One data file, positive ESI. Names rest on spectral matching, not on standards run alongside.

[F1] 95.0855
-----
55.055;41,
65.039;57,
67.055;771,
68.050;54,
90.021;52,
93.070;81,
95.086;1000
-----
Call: Ion formula C7H11+; adduct and structure open. Elutes at 0.3 min.
Annotated peaks: m/z 95.086 C7H11+ precursor; m/z 67.055 C5H7+ (loss of C2H4); m/z 65.039 C5H5+ (loss of C2H6); m/z 55.055 C4H7+ (loss of C3H4)

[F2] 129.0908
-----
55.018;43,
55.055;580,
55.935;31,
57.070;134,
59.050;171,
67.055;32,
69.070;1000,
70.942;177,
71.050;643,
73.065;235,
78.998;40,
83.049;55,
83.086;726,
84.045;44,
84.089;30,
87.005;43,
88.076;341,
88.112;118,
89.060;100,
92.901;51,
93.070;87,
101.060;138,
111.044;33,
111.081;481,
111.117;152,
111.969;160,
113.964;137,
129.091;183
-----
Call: C7H13O2+; most likely C7H12O2 as [M+H]+. No structure assigned. Elutes at 0.4 min.
Annotated peaks: m/z 129.091 C7H13O2+ precursor; m/z 111.081 C7H11O+ (loss of H2O); m/z 101.060 C5H9O2+ (loss of C2H4); m/z 93.070 C7H9+ (loss of 2 H2O); m/z 83.086 C6H11+ (loss of CH2O2); m/z 83.049 C5H7O+ (loss of C2H6O); m/z 73.065 C4H9O+ (loss of C3H4O); m/z 71.050 C4H7O+ (loss of C3H6O); m/z 69.070 C5H9+ (loss of C2H4O2); m/z 59.050 C3H7O+ (loss of C4H6O); m/z 57.070 C4H9+ (loss of C3H4O2); m/z 55.055 C4H7+ (loss of C3H6O2); m/z 55.018 C3H3O+ (loss of C4H10O)

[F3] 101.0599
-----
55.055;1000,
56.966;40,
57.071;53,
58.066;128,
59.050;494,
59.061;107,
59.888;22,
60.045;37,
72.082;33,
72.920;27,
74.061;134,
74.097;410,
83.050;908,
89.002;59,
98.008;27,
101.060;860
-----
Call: Ion formula C5H9O2+; adduct and structure open. May be an in-source fragment. Elutes at 0.4 min.
Annotated peaks: m/z 101.060 C5H9O2+ precursor; m/z 83.050 C5H7O+ (loss of H2O); m/z 59.050 C3H7O+ (loss of C2H2O); m/z 57.071 C4H9+ (loss of CO2); m/z 55.055 C4H7+ (loss of CH2O2)

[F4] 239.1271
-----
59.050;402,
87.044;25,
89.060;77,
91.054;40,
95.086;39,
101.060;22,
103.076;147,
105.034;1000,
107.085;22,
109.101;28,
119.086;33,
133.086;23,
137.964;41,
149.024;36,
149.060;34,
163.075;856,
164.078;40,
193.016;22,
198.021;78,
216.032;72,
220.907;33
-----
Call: C13H19O4+; most likely C13H18O4 as [M+H]+. No structure assigned. Elutes at 0.4 min.
Ranked candidates for C13H18O4 [M+H]+: 2-[2-(2-methoxyethoxy)ethoxy]-1-phenylethanone, COCCOCCOCC(=O)c1ccccc1, p=14%; 1-(2-hydroxypropoxy)propan-2-yl benzoate, CC(O)COCC(C)OC(=O)c1ccccc1, p=9%; not listed, p=77%
Annotated peaks: m/z 163.075 C10H11O2+ (loss of C3H8O2); m/z 105.034 C7H5O+; m/z 103.076 C5H11O2+; m/z 89.060 C4H9O2+; m/z 59.050 C3H7O+

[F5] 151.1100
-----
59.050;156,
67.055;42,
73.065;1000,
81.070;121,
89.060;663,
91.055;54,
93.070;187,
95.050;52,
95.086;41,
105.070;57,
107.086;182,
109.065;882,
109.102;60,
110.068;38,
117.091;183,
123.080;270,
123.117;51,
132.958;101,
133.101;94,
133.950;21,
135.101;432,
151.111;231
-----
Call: Ion formula C10H15O+; adduct and structure open. Elutes at 0.6 min.
Annotated peaks: m/z 151.111 C10H15O+ precursor; m/z 133.101 C10H13+ (loss of H2O); m/z 123.117 C9H15+ (loss of CO); m/z 123.080 C8H11O+ (loss of C2H4); m/z 109.102 C8H13+ (loss of C2H2O); m/z 109.065 C7H9O+ (loss of C3H6); m/z 107.086 C8H11+ (loss of C2H4O); m/z 105.070 C8H9+ (loss of C2H6O); m/z 95.086 C7H11+ (loss of C3H4O); m/z 95.050 C6H7O+ (loss of C4H8); m/z 93.070 C7H9+ (loss of C3H6O); m/z 91.055 C7H7+ (loss of C3H8O); m/z 81.070 C6H9+ (loss of C4H6O); m/z 73.065 C4H9O+ (loss of C6H6); m/z 67.055 C5H7+ (loss of C5H8O); m/z 59.050 C3H7O+ (loss of C7H8)

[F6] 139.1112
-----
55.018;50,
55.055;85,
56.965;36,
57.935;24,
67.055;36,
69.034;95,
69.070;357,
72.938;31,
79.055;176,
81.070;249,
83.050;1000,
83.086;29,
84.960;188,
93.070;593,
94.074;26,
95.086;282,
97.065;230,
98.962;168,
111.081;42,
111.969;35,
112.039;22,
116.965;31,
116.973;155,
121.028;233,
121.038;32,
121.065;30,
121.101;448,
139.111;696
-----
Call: Ion formula C9H15O+; adduct and structure open. Elutes at 0.6 min.
Annotated peaks: m/z 139.111 C9H15O+ precursor; m/z 121.101 C9H13+ (loss of H2O); m/z 111.081 C7H11O+ (loss of C2H4); m/z 97.065 C6H9O+ (loss of C3H6); m/z 95.086 C7H11+ (loss of C2H4O); m/z 93.070 C7H9+ (loss of C2H6O); m/z 83.050 C5H7O+ (loss of C4H8); m/z 81.070 C6H9+ (loss of C3H6O); m/z 79.055 C6H7+ (loss of C3H8O); m/z 69.070 C5H9+ (loss of C4H6O); m/z 69.034 C4H5O+ (loss of C5H10); m/z 55.055 C4H7+ (loss of C5H8O); m/z 55.018 C3H3O+ (loss of C6H12)

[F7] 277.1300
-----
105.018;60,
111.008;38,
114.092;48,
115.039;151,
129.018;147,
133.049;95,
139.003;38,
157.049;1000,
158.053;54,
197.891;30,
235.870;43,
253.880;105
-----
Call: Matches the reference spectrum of Triethyl citrate. Formula C12H20O7, ion [M+H]+, structure CCOC(=O)CC(O)(CC(=O)OCC)C(=O)OCC. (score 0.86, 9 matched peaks). Elutes at 0.6 min.
Annotated peaks: m/z 157.049 C7H9O4+; m/z 133.049 C5H9O4+; m/z 129.018 C5H5O4+; m/z 115.039 C5H7O3+; m/z 111.008 C5H3O3+; m/z 105.018 C3H5O4+

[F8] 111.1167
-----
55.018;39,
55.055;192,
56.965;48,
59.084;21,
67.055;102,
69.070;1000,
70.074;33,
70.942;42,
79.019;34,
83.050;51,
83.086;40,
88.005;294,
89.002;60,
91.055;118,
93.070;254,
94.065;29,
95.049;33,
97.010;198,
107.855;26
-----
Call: Ion formula C8H15+; adduct and structure open. Elutes at 0.8 min.
Annotated peaks: m/z 69.070 C5H9+ (loss of C3H6); m/z 67.055 C5H7+ (loss of C3H8); m/z 55.055 C4H7+ (loss of C4H8)

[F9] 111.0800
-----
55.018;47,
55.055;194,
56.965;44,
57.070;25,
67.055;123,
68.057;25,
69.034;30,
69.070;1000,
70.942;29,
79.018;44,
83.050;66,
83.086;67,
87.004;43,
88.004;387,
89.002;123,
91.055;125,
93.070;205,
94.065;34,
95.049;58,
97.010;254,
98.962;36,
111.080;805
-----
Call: Ion formula C7H11O+; adduct and structure open. Elutes at 0.8 min.
Annotated peaks: m/z 111.080 C7H11O+ precursor; m/z 95.049 C6H7O+ (loss of CH4); m/z 93.070 C7H9+ (loss of H2O); m/z 83.086 C6H11+ (loss of CO); m/z 83.050 C5H7O+ (loss of C2H4); m/z 69.070 C5H9+ (loss of C2H2O); m/z 67.055 C5H7+ (loss of C2H4O); m/z 55.055 C4H7+ (loss of C3H4O); m/z 55.018 C3H3O+ (loss of C4H8)

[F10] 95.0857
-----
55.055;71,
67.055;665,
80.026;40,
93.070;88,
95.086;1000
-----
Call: Ion formula C7H11+; adduct and structure open. Elutes at 0.9 min.
Annotated peaks: m/z 95.086 C7H11+ precursor; m/z 67.055 C5H7+ (loss of C2H4); m/z 55.055 C4H7+ (loss of C3H4)

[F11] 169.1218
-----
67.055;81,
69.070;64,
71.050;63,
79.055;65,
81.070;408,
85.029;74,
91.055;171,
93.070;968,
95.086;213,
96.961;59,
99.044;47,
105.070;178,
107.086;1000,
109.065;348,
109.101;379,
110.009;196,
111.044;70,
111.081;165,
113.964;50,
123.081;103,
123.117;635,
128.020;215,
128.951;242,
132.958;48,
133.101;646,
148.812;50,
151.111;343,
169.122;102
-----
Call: C10H17O2+; most likely C10H16O2 as [M+H]+. No structure assigned. Elutes at 1.5 min.
Annotated peaks: m/z 169.122 C10H17O2+ precursor; m/z 151.111 C10H15O+ (loss of H2O); m/z 133.101 C10H13+ (loss of 2 H2O); m/z 123.117 C9H15+ (loss of CH2O2); m/z 123.081 C8H11O+ (loss of C2H6O); m/z 111.081 C7H11O+ (loss of C3H6O); m/z 111.044 C6H7O2+ (loss of C4H10); m/z 109.101 C8H13+ (loss of C2H4O2); m/z 109.065 C7H9O+ (loss of C3H8O); m/z 107.086 C8H11+ (loss of C2H6O2); m/z 105.070 C8H9+ (loss of C2H8O2); m/z 99.044 C5H7O2+ (loss of C5H10); m/z 95.086 C7H11+ (loss of C3H6O2); m/z 93.070 C7H9+ (loss of C3H8O2); m/z 91.055 C7H7+ (loss of C3H10O2); m/z 85.029 C4H5O2+ (loss of C6H12); m/z 81.070 C6H9+ (loss of C4H8O2); m/z 79.055 C6H7+ (loss of C4H10O2); m/z 71.050 C4H7O+ (loss of C6H10O); m/z 69.070 C5H9+; m/z 67.055 C5H7+

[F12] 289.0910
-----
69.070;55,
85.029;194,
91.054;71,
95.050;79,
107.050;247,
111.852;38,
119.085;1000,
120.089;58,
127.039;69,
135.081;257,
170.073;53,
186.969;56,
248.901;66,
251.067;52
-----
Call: C12H17O8+; most likely C12H16O8 as [M+H]+. No structure assigned. Elutes at 1.7 min.
Annotated peaks: m/z 135.081 C9H11O+; m/z 127.039 C6H7O3+; m/z 119.085 C9H11+; m/z 107.050 C7H7O+; m/z 95.050 C6H7O+; m/z 91.054 C7H7+; m/z 85.029 C4H5O2+; m/z 69.070 C5H9+

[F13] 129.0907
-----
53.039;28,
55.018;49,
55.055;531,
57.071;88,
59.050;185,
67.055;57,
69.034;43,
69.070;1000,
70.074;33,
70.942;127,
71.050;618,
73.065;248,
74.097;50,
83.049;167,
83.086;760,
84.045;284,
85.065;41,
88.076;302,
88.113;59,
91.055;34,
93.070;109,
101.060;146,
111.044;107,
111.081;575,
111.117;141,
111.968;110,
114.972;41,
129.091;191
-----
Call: C7H13O2+; most likely C7H12O2 as [M+H]+. No structure assigned. Elutes at 1.7 min.
Annotated peaks: m/z 129.091 C7H13O2+ precursor; m/z 111.081 C7H11O+ (loss of H2O); m/z 101.060 C5H9O2+ (loss of C2H4); m/z 93.070 C7H9+ (loss of 2 H2O); m/z 85.065 C5H9O+ (loss of C2H4O); m/z 83.086 C6H11+ (loss of CH2O2); m/z 83.049 C5H7O+ (loss of C2H6O); m/z 73.065 C4H9O+ (loss of C3H4O); m/z 71.050 C4H7O+ (loss of C3H6O); m/z 69.070 C5H9+ (loss of C2H4O2); m/z 69.034 C4H5O+ (loss of C3H8O); m/z 67.055 C5H7+ (loss of C2H6O2); m/z 59.050 C3H7O+ (loss of C4H6O); m/z 57.071 C4H9+ (loss of C3H4O2); m/z 55.055 C4H7+ (loss of C3H6O2); m/z 55.018 C3H3O+ (loss of C4H10O)

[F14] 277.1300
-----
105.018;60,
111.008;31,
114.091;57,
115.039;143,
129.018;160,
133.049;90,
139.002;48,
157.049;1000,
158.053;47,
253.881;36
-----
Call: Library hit: Triethyl citrate; C12H20O7; [M+H]+; CCOC(=O)CC(O)(CC(=O)OCC)C(=O)OCC. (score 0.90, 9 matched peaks). Elutes at 1.8 min.
Annotated peaks: m/z 157.049 C7H9O4+; m/z 133.049 C5H9O4+; m/z 129.018 C5H5O4+; m/z 115.039 C5H7O3+; m/z 111.008 C5H3O3+; m/z 105.018 C3H5O4+

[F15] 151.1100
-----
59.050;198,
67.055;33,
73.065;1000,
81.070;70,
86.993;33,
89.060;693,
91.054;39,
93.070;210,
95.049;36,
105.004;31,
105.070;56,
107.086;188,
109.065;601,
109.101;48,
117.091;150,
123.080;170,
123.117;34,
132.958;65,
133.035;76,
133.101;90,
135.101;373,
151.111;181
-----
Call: Ion formula C10H15O+; adduct and structure open. Elutes at 1.8 min.
Annotated peaks: m/z 151.111 C10H15O+ precursor; m/z 133.101 C10H13+ (loss of H2O); m/z 123.080 C8H11O+ (loss of C2H4); m/z 109.101 C8H13+ (loss of C2H2O); m/z 109.065 C7H9O+ (loss of C3H6); m/z 107.086 C8H11+ (loss of C2H4O); m/z 105.070 C8H9+ (loss of C2H6O); m/z 93.070 C7H9+ (loss of C3H6O); m/z 81.070 C6H9+ (loss of C4H6O); m/z 73.065 C4H9O+ (loss of C6H6); m/z 59.050 C3H7O+ (loss of C7H8)

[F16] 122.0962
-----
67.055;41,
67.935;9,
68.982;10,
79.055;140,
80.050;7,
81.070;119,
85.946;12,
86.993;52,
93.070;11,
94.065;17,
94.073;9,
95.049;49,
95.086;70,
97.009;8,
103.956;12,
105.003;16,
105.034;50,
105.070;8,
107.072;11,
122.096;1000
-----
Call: Ion formula C8H12N+; adduct and structure open. Elutes at 1.9 min.
Annotated peaks: m/z 122.096 C8H12N+ precursor; m/z 105.070 C8H9+ (loss of NH3); m/z 95.086 C7H11+ (loss of HCN); m/z 94.065 C6H8N+ (loss of C2H4); m/z 93.070 C7H9+ (loss of CH3N); m/z 81.070 C6H9+ (loss of C2H3N); m/z 80.050 C5H6N+ (loss of C3H6); m/z 79.055 C6H7+ (loss of C2H5N); m/z 67.055 C5H7+ (loss of C3H5N)

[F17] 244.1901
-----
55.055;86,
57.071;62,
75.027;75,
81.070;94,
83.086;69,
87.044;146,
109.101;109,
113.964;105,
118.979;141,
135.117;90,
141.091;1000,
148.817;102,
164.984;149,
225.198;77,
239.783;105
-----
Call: Ion formula C13H26NO3+; adduct and structure open. Elutes at 2.0 min.
Annotated peaks: m/z 141.091 C8H13O2+; m/z 135.117 C10H15+; m/z 109.101 C8H13+; m/z 87.044 C4H7O2+; m/z 83.086 C6H11+; m/z 81.070 C6H9+; m/z 57.071 C4H9+; m/z 55.055 C4H7+

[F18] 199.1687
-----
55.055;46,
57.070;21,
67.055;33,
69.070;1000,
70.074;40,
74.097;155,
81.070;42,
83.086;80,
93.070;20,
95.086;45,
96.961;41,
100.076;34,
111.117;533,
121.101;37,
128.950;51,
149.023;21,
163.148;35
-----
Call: C12H23O2+; most likely C12H22O2 as [M+H]+. No structure assigned. Elutes at 2.1 min.
Annotated peaks: m/z 111.117 C8H15+ (loss of C4H8O2); m/z 95.086 C7H11+; m/z 83.086 C6H11+; m/z 81.070 C6H9+; m/z 69.070 C5H9+; m/z 55.055 C4H7+

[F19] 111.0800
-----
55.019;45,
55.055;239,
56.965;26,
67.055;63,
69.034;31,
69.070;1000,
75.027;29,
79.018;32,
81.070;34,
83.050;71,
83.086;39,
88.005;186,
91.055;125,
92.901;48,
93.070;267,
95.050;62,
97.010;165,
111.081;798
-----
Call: Ion formula C7H11O+; adduct and structure open. Elutes at 2.5 min.
Annotated peaks: m/z 111.081 C7H11O+ precursor; m/z 95.050 C6H7O+ (loss of CH4); m/z 93.070 C7H9+ (loss of H2O); m/z 83.050 C5H7O+ (loss of C2H4); m/z 69.070 C5H9+ (loss of C2H2O); m/z 67.055 C5H7+ (loss of C2H4O); m/z 55.055 C4H7+ (loss of C3H4O); m/z 55.019 C3H3O+ (loss of C4H8)

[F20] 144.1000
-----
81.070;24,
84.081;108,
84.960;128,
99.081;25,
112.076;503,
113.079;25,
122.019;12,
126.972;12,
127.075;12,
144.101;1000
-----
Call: Ion formula C7H14NO2+; adduct and structure open. Elutes at 4.0 min.
Annotated peaks: m/z 144.101 C7H14NO2+ precursor; m/z 112.076 C6H10NO+ (loss of CH4O); m/z 99.081 C6H11O+ (loss of CH3NO); m/z 84.081 C5H10N+ (loss of C2H4O2); m/z 81.070 C6H9+ (loss of CH5NO2)

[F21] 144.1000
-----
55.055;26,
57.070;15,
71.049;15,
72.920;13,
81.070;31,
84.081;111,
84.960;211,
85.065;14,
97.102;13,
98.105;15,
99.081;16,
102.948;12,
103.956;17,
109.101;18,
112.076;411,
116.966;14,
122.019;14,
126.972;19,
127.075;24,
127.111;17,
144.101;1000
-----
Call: Ion formula C7H14NO2+; adduct and structure open. Elutes at 4.3 min.
Annotated peaks: m/z 144.101 C7H14NO2+ precursor; m/z 127.075 C7H11O2+ (loss of NH3); m/z 112.076 C6H10NO+ (loss of CH4O); m/z 99.081 C6H11O+ (loss of CH3NO); m/z 84.081 C5H10N+ (loss of C2H4O2); m/z 81.070 C6H9+ (loss of CH5NO2); m/z 55.055 C4H7+ (loss of C3H7NO2)

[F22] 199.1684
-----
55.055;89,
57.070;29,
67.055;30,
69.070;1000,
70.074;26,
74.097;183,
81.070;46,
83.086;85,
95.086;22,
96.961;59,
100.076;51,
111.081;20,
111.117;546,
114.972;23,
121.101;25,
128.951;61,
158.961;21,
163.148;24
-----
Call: C12H23O2+; most likely C12H22O2 as [M+H]+. No structure assigned. Elutes at 4.4 min.
Annotated peaks: m/z 111.117 C8H15+ (loss of C4H8O2); m/z 83.086 C6H11+; m/z 81.070 C6H9+; m/z 69.070 C5H9+; m/z 55.055 C4H7+

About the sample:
Listed for the study as a whole: Bacteria, Fungi
Instrument: Q Exactive Plus
Preparation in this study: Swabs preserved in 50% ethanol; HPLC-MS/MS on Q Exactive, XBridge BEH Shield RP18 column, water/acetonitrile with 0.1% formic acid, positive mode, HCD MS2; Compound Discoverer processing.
Material: building material coupon swab
Setting: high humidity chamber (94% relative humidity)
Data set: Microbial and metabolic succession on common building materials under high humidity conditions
Keywords: metabolomics, built environment
Repository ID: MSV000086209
